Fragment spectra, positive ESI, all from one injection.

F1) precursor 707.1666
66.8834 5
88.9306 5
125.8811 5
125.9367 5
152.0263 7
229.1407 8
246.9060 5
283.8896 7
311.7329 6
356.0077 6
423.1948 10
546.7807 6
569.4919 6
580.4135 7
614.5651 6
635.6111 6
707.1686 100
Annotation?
Not annotated. Elutes at 678 s.

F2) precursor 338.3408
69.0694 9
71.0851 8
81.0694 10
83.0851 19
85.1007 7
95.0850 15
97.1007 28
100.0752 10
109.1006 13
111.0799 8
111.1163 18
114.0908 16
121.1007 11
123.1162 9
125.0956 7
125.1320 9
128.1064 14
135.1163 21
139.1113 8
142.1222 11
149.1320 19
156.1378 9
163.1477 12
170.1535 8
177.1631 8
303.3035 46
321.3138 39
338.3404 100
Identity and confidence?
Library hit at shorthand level: FA 22:1 amide | C22H43NO | [M+H]+. Class: fatty acid amide. Elutes at 693 s.
Annotated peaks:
69.0694 C5H9+
71.0851 C5H11+
81.0694 C6H9+
83.0851 C6H11+
85.1007 C6H13+
95.0850 C7H11+
97.1007 C7H13+
100.0752 C5H10NO+
109.1006 C8H13+
111.0799 C7H11O+
111.1163 C8H15+
114.0908 C6H12NO+
121.1007 C9H13+
123.1162 C9H15+
125.0956 C8H13O+
125.1320 C9H17+
128.1064 C7H14NO+
135.1163 C10H15+
139.1113 C9H15O+
142.1222 C8H16NO+
149.1320 C11H17+
156.1378 C9H18NO+
163.1477 C12H19+
170.1535 C10H20NO+
177.1631 C13H21+
303.3035 C22H39+ (H2O + NH3 lost)
321.3138 C22H41O+ (NH3 lost)
338.3404 precursor

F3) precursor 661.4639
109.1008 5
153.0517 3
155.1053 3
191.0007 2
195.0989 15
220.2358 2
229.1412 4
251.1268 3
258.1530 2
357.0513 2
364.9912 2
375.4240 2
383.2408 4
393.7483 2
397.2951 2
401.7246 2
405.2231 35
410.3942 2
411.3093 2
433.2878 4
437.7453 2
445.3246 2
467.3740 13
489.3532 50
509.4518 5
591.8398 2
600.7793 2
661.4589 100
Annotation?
Not annotated. Elutes at 703 s.

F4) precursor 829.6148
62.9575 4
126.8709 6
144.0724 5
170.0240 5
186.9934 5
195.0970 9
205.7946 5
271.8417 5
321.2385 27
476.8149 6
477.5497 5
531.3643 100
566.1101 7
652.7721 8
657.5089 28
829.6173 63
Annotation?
No confident match or formula. Elutes at 710 s.

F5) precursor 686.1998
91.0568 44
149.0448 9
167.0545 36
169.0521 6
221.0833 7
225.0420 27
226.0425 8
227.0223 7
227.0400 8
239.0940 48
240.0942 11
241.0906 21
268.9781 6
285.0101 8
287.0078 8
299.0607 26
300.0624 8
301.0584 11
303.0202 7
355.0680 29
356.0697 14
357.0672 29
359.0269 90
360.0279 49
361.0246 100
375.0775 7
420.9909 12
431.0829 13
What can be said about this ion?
Not annotated. Elutes at 719 s.

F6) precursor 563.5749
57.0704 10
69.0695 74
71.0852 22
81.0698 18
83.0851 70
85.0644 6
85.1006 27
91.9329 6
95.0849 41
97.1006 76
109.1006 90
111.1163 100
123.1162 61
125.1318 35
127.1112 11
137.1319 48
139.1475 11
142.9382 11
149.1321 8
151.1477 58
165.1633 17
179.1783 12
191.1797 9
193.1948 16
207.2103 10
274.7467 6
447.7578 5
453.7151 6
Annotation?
Ion formula probably C38H75O2+. Estimated probability 0.76. Elutes at 779 s.
Annotated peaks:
57.0704 C4H9+
69.0695 C5H9+
71.0852 C5H11+
81.0698 C6H9+
83.0851 C6H11+
85.0644 C5H9O+
85.1006 C6H13+
95.0849 C7H11+
97.1006 C7H13+
109.1006 C8H13+
111.1163 C8H15+
123.1162 C9H15+
125.1318 C9H17+
127.1112 C8H15O+
137.1319 C10H17+
139.1475 C10H19+
149.1321 C11H17+
151.1477 C11H19+
165.1633 C12H21+
179.1783 C13H23+
191.1797 C14H23+
193.1948 C14H25+
207.2103 C15H27+

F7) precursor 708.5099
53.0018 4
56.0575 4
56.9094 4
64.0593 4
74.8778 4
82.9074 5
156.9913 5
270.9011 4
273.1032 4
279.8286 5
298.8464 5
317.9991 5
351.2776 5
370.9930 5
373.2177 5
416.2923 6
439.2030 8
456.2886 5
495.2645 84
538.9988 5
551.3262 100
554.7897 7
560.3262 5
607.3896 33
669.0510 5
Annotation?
Not annotated. Elutes at 817 s.

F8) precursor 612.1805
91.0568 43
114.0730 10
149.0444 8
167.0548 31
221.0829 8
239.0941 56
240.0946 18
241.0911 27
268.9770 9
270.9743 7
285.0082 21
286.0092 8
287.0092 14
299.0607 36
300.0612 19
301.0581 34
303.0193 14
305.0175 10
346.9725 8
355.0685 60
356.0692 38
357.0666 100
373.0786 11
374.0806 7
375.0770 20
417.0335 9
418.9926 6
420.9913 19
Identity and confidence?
Unassigned. Elutes at 819 s.

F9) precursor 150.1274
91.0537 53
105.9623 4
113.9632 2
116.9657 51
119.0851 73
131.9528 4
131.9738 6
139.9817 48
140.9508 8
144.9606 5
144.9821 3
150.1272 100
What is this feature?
The ion is C10H16N+. Likely class: Benzene and substituted derivatives. Estimated probability 1.00. Elutes at 855 s.
Annotated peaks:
91.0537 C7H7+ (C3H9N lost)
119.0851 C9H11+ (CH5N lost)
150.1272 precursor

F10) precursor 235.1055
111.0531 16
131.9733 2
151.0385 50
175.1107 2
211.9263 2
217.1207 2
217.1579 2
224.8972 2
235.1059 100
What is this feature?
No annotation. Elutes at 860 s.

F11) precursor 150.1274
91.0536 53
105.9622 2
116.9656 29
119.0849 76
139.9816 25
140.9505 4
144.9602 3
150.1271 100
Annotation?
The ion is C10H16N+. Likely class: Benzene and substituted derivatives. Estimated probability 1.00. Elutes at 866 s.
Annotated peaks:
91.0536 C7H7+ (C3H9N lost)
119.0849 C9H11+ (CH5N lost)
150.1271 precursor

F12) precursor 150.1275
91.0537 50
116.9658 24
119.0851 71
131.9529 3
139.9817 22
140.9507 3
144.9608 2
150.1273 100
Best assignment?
The ion is C10H16N+. Likely class: Benzene and substituted derivatives. Estimated probability 1.00. Elutes at 867 s.
Annotated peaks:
91.0537 C7H7+ (C3H9N lost)
119.0851 C9H11+ (CH5N lost)
150.1273 precursor

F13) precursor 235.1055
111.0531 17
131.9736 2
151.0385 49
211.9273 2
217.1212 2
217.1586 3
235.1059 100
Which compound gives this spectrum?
Unassigned. Elutes at 873 s.

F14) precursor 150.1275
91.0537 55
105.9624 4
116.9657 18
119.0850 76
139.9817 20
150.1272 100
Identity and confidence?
The ion is C10H16N+. Likely class: Benzene and substituted derivatives. Estimated probability 1.00. Elutes at 879 s.
Annotated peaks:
91.0537 C7H7+ (C3H9N lost)
119.0850 C9H11+ (CH5N lost)
150.1272 precursor

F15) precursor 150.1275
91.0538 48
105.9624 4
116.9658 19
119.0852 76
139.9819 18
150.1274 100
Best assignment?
The ion is C10H16N+. Likely class: Benzene and substituted derivatives. Estimated probability 1.00. Elutes at 880 s.
Annotated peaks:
91.0538 C7H7+ (C3H9N lost)
119.0852 C9H11+ (CH5N lost)
150.1274 precursor

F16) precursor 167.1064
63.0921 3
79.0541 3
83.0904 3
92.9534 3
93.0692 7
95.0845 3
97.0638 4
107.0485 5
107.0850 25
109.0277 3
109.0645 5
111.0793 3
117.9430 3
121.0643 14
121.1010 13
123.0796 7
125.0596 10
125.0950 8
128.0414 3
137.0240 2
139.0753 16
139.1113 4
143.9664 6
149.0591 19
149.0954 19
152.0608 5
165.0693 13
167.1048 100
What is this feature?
Ion C10H15O2+, likely [M+H]+ of C10H14O2; structure open. Estimated probability 0.95. Elutes at 881 s.
Candidates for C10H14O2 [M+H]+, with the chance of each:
Camphorquinone, CC12CCC(C(=O)C1=O)C2(C)C (6%)
Oxocamphor, CC1(C)C2CCC1(C=O)C(=O)C2 (4%)
C=C(C)C1CC(=O)C2(C)OC2C1 (4%)
6a-hydroxy-3,6-dimethyl-1,3,3a,4-tetrahydropentalen-2-one, CC1=CCC2C(C)C(=O)CC12O (3%)
something else (83%)
Annotated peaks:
79.0541 C6H7+ (C4H8O2 lost)
93.0692 C7H9+ (C3H6O2 lost)
95.0845 C7H11+ (C3H4O2 lost)
97.0638 C6H9O+ (C4H6O lost)
107.0485 C7H7O+ (C3H8O lost)
107.0850 C8H11+ (C2H4O2 lost)
109.0277 C6H5O2+ (C4H10 lost)
109.0645 C7H9O+ (C3H6O lost)
111.0793 C7H11O+ (C3H4O lost)
121.0643 C8H9O+ (C2H6O lost)
121.1010 C9H13+ (CH2O2 lost)
123.0796 C8H11O+ (C2H4O lost)
125.0596 C7H9O2+ (C3H6 lost)
125.0950 C8H13O+ (C2H2O lost)
139.0753 C8H11O2+ (C2H4 lost)
139.1113 C9H15O+ (CO lost)
149.0954 C10H13O+ (H2O lost)
167.1048 precursor

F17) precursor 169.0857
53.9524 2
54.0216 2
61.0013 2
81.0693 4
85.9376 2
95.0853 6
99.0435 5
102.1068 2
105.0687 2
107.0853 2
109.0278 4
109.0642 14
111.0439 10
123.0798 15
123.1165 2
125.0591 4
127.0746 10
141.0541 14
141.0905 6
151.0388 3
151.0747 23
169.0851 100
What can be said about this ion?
Ion C9H13O3+, likely [M+H]+ of C9H12O3; structure open. Estimated probability 0.83. Elutes at 886 s.
Candidates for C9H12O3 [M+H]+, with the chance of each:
3-methyl-2-(3-oxobutyl)-2H-furan-5-one, CC(=O)CCC1OC(=O)C=C1C (11%)
3,5-dimethyl-5-(2-oxopropyl)furan-2-one, CC(=O)CC1(C)C=C(C)C(=O)O1 (4%)
8-oxaspiro[4.5]decane-7,9-dione, O=C1CC2(CCCC2)CC(=O)O1 (3%)
something else (82%)
Annotated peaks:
81.0693 C6H9+ (C3H4O3 lost)
95.0853 C7H11+ (C2H2O3 lost)
99.0435 C5H7O2+ (C4H6O lost)
105.0687 C8H9+ (CH2O2 + H2O lost)
107.0853 C8H11+ (CH2O3 lost)
109.0278 C6H5O2+ (C3H8O lost)
109.0642 C7H9O+ (C2H4O2 lost)
111.0439 C6H7O2+ (C3H6O lost)
123.0798 C8H11O+ (CH2O2 lost)
125.0591 C7H9O2+ (C2H4O lost)
127.0746 C7H11O2+ (C2H2O lost)
141.0541 C7H9O3+ (C2H4 lost)
141.0905 C8H13O2+ (CO lost)
151.0747 C9H11O2+ (H2O lost)
169.0851 precursor

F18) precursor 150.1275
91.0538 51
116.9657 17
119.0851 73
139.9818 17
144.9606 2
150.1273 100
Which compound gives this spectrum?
The ion is C10H16N+. Likely class: Benzene and substituted derivatives. Estimated probability 1.00. Elutes at 891 s.
Annotated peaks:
91.0538 C7H7+ (C3H9N lost)
119.0851 C9H11+ (CH5N lost)
150.1273 precursor

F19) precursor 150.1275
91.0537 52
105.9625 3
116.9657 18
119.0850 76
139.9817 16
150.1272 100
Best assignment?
The ion is C10H16N+. Likely class: Benzene and substituted derivatives. Estimated probability 1.00. Elutes at 893 s.
Annotated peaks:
91.0537 C7H7+ (C3H9N lost)
119.0850 C9H11+ (CH5N lost)
150.1272 precursor

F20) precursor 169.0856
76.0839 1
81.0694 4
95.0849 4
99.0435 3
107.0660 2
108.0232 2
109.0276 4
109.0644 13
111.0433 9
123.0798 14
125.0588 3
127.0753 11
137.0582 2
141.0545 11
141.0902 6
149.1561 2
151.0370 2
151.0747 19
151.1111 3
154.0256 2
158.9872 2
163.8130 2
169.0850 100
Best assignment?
Ion C9H13O3+, likely [M+H]+ of C9H12O3; structure open. Estimated probability 0.83. Elutes at 899 s.
Candidates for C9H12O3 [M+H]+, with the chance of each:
3-methyl-2-(3-oxobutyl)-2H-furan-5-one, CC(=O)CCC1OC(=O)C=C1C (11%)
3,5-dimethyl-5-(2-oxopropyl)furan-2-one, CC(=O)CC1(C)C=C(C)C(=O)O1 (4%)
8-oxaspiro[4.5]decane-7,9-dione, O=C1CC2(CCCC2)CC(=O)O1 (3%)
something else (82%)
Annotated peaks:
81.0694 C6H9+ (C3H4O3 lost)
95.0849 C7H11+ (C2H2O3 lost)
99.0435 C5H7O2+ (C4H6O lost)
109.0276 C6H5O2+ (C3H8O lost)
109.0644 C7H9O+ (C2H4O2 lost)
111.0433 C6H7O2+ (C3H6O lost)
123.0798 C8H11O+ (CH2O2 lost)
125.0588 C7H9O2+ (C2H4O lost)
127.0753 C7H11O2+ (C2H2O lost)
141.0545 C7H9O3+ (C2H4 lost)
141.0902 C8H13O2+ (CO lost)
151.0747 C9H11O2+ (H2O lost)
169.0850 precursor

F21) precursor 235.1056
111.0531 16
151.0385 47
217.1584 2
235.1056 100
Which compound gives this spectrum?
Unassigned. Elutes at 900 s.

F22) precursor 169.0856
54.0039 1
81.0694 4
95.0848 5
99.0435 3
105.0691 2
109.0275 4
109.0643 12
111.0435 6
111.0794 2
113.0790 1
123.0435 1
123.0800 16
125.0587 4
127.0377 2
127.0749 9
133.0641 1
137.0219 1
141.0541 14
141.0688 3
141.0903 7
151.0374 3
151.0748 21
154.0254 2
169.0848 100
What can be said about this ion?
Ion C9H13O3+, likely [M+H]+ of C9H12O3; structure open. Estimated probability 0.83. Elutes at 901 s.
Candidates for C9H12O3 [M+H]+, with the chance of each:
3-methyl-2-(3-oxobutyl)-2H-furan-5-one, CC(=O)CCC1OC(=O)C=C1C (11%)
3,5-dimethyl-5-(2-oxopropyl)furan-2-one, CC(=O)CC1(C)C=C(C)C(=O)O1 (4%)
8-oxaspiro[4.5]decane-7,9-dione, O=C1CC2(CCCC2)CC(=O)O1 (3%)
something else (82%)
Annotated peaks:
81.0694 C6H9+ (C3H4O3 lost)
95.0848 C7H11+ (C2H2O3 lost)
99.0435 C5H7O2+ (C4H6O lost)
105.0691 C8H9+ (CH2O2 + H2O lost)
109.0275 C6H5O2+ (C3H8O lost)
109.0643 C7H9O+ (C2H4O2 lost)
111.0435 C6H7O2+ (C3H6O lost)
111.0794 C7H11O+ (C2H2O2 lost)
123.0435 C7H7O2+ (C2H6O lost)
123.0800 C8H11O+ (CH2O2 lost)
125.0587 C7H9O2+ (C2H4O lost)
127.0377 C6H7O3+ (C3H6 lost)
127.0749 C7H11O2+ (C2H2O lost)
133.0641 C9H9O+ (2 H2O lost)
141.0541 C7H9O3+ (C2H4 lost)
141.0903 C8H13O2+ (CO lost)
151.0748 C9H11O2+ (H2O lost)
169.0848 precursor

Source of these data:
Source given for the study: environmental samples
MS platform: LTQ Orbitrap Elite
Material: sea spray aerosol on filter
Title: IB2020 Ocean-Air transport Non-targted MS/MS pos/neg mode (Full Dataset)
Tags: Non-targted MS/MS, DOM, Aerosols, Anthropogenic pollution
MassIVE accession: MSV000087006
